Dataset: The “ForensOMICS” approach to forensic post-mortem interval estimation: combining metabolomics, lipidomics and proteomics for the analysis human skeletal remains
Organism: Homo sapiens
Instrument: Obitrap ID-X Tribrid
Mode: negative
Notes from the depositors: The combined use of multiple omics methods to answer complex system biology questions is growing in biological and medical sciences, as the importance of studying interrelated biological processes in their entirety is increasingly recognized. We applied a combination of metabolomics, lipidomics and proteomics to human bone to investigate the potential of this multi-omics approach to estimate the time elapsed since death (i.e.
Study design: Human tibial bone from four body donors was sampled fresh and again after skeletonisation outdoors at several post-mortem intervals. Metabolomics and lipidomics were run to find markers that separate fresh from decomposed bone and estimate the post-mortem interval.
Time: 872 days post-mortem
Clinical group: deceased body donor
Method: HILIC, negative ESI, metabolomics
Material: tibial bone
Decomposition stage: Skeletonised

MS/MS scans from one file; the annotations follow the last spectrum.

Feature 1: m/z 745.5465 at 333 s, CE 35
98.867; 24,
103.035; 28,
103.142; 27,
168.042; 186 = C4H11NO4P-,
267.056; 50,
267.231; 47 = C17H31O2-,
367.662; 53,
488.420; 69 = C28H59NO3P-,
506.433; 70 = C28H61NO4P-,
605.254; 54,
685.527; 999 = C38H74N2O6P- (C2H4O2 lost),
699.475; 110
Feature 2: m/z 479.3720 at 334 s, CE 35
71.013; 86 = C3H3O2-,
108.021; 416 = C6H4O2-•,
120.987; 88,
129.884; 81,
137.097; 92 = C9H13O-,
150.174; 80,
165.091; 999 = C10H13O2-,
206.983; 87,
213.185; 153 = C13H25O2-,
225.184; 131 = C14H25O2-,
227.201; 158 = C14H27O2-,
253.773; 85,
389.333; 89,
411.382; 79,
432.471; 80,
435.382; 346 = C28H51O3- (CO2 lost),
479.372; 963 = precursor
Feature 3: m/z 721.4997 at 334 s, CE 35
93.044; 16,
103.974; 15,
152.995; 28 = C3H6O5P-,
210.952; 19,
241.216; 559 = C15H29O2-,
261.788; 15,
269.247; 463 = C17H33O2-,
272.309; 18,
351.103; 17,
393.406; 17,
721.499; 999 = precursor
Feature 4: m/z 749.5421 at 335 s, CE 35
131.008; 25,
168.042; 251 = C4H11NO4P-,
197.204; 34,
318.833; 42,
685.650; 54,
687.449; 53,
689.521; 999 = C37H74N2O7P- (C2H4O2 lost)
Feature 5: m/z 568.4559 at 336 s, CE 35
197.190; 70 = C13H25O-,
225.185; 39,
235.205; 29,
243.195; 38,
268.227; 59 = C16H30NO2-,
284.221; 30,
474.430; 38,
522.451; 999 = C32H60NO4- (CH2O2 lost)
Feature 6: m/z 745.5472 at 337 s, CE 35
108.990; 27,
116.014; 32,
120.882; 34,
138.018; 42 = C6H4NO3-,
168.042; 151 = C4H11NO4P-,
190.781; 39,
242.140; 42,
265.281; 54,
267.231; 55 = C17H31O2-,
394.880; 45,
433.743; 62,
449.497; 48,
512.476; 50,
677.522; 75 = C36H74N2O7P- (C4H4O lost),
685.527; 999 = C38H74N2O6P- (C2H4O2 lost),
699.475; 176
Feature 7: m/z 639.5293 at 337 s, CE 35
131.082; 110 = C5H11N2O2-,
188.791; 21,
211.205; 104 = C14H27O-,
257.211; 338 = C15H29O3-,
337.321; 179 = C21H41N2O-,
367.294; 23,
381.282; 21,
381.311; 999 = C22H41N2O3-,
435.858; 22,
569.833; 22,
639.530; 320 = precursor
Feature 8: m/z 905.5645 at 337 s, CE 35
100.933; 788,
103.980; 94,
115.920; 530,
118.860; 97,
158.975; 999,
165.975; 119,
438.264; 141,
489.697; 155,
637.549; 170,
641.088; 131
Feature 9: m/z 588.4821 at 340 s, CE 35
197.190; 110 = C13H25O-,
225.184; 22,
242.212; 22,
243.195; 107 = C14H27O3-,
255.232; 47 = C16H31O2-,
267.231; 42 = C17H31O2-,
286.237; 85 = C16H32NO3-,
298.237; 70 = C17H32NO3-,
542.477; 999 = C32H64NO5- (CH2O2 lost)
Feature 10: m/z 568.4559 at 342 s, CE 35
197.190; 66 = C13H25O-,
225.185; 39,
242.211; 31,
243.195; 44 = C14H27O3-,
268.227; 54 = C16H30NO2-,
284.222; 27,
474.429; 43 = C31H56NO2- (C2H6O4 lost),
504.441; 25,
522.451; 999 = C32H60NO4- (CH2O2 lost)
Feature 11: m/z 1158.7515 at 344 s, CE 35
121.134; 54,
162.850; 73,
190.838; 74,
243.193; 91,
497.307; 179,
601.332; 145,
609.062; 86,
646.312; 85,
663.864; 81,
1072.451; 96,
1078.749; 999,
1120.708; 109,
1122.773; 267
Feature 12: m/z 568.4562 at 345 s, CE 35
161.980; 44,
164.062; 43,
172.915; 44,
197.190; 80 = C13H25O-,
243.195; 50 = C14H27O3-,
294.926; 42,
318.081; 40,
390.899; 50,
465.800; 40,
467.824; 40,
522.451; 999 = C32H60NO4- (CH2O2 lost),
565.176; 40
Feature 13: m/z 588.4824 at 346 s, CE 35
197.190; 105 = C13H25O-,
243.195; 122 = C14H27O3-,
255.231; 47 = C16H31O2-,
267.232; 38,
284.258; 21,
286.237; 66 = C16H32NO3-,
298.237; 64 = C17H32NO3-,
542.477; 999 = C32H64NO5- (CH2O2 lost),
542.525; 24
Feature 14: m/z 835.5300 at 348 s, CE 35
92.109; 7,
97.889; 8,
98.083; 8,
99.985; 8,
123.832; 10,
152.995; 33 = C3H6O5P-,
160.898; 11,
171.863; 17,
191.806; 15,
208.951; 13,
223.000; 22 = C6H8O7P-,
241.010; 108 = C6H10O8P-,
252.288; 15,
255.231; 174 = C16H31O2-,
281.247; 236 = C18H33O2-,
289.284; 13,
297.036; 16 = C9H14O9P-,
417.239; 35 = C21H38O6P-,
498.899; 14,
570.858; 14,
579.291; 49 = C27H48O11P-,
789.610; 19,
835.530; 999 = precursor
Feature 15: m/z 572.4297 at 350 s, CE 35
220.146; 19 = C14H20O2-•,
230.154; 7 = C15H20NO-,
233.154; 161 = C15H21O2-,
235.169; 9 = C15H23O2-,
267.268; 15 = C18H35O-,
525.429; 8,
526.482; 5,
572.430; 999 = precursor
Feature 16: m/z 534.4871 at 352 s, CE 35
185.118; 76 = C10H17O3-,
264.205; 69,
295.226; 934 = C18H31O3-,
421.315; 62,
517.461; 411 = C34H61O3- (NH3 lost),
534.488; 999 = precursor
Feature 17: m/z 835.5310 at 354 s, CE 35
102.066; 25,
113.996; 29 = C4H2O4-•,
136.027; 37,
137.861; 30,
151.109; 36,
152.995; 42 = C3H6O5P-,
237.199; 41,
241.010; 105 = C6H10O8P-,
255.232; 176 = C16H31O2-,
281.247; 188 = C18H33O2-,
291.780; 39,
291.823; 39,
380.103; 41,
391.350; 42,
417.237; 59,
454.835; 42,
500.709; 43,
699.562; 49,
789.445; 46,
835.531; 999 = precursor
Feature 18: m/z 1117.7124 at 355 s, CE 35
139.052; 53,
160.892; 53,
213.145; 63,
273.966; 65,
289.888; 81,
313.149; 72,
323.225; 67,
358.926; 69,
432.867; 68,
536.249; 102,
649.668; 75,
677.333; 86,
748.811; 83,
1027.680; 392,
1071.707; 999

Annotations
1 (745.5465): [M+HCOO]- of SM 34:2;O2, C39H77N2O6P.
2 (479.3720): Likely formula C29H52O5 ([M-H]-, ion C29H51O5-).
3 (721.4997): Level 3: PG 15:0_17:0 | C38H75O10P | [M-H]-. The spectrum gives chain length, not branching or attachment site.
4 (749.5421): Composition C39H78N2O9P-; not identified further.
5 (568.4559): Composition C33H62NO6-; not identified further.
6 (745.5472): sphingomyelin; SM 34:2;O2; C39H77N2O6P; [M+HCOO]-. Only the total of carbons and double bonds is known.
7 (639.5293): Ion formula probably C37H71N2O6-. Likely class: Carboxylic acids and derivatives.
8 (905.5645): No confident match or formula.
9 (588.4821): Composition C33H66NO7-; not identified further. Likely class: Sphingolipids.
10 (568.4559): Composition C33H62NO6-; not identified further.
11 (1158.7515): Unknown.
12 (568.4562): Composition C33H62NO6-; not identified further.
13 (588.4824): Composition C33H66NO7-; not identified further. Likely class: Sphingolipids.
14 (835.5300): Head-group and chain ions give phosphatidylinositol: PI 16:0_18:1, C43H81O13P, [M-H]-.
15 (572.4297): Ion formula probably C35H58NO5-.
16 (534.4871): Ion formula probably C34H64NO3-.
17 (835.5310): Level 3: PI 16:0_18:1 | C43H81O13P | [M-H]-.
18 (1117.7124): No annotation.
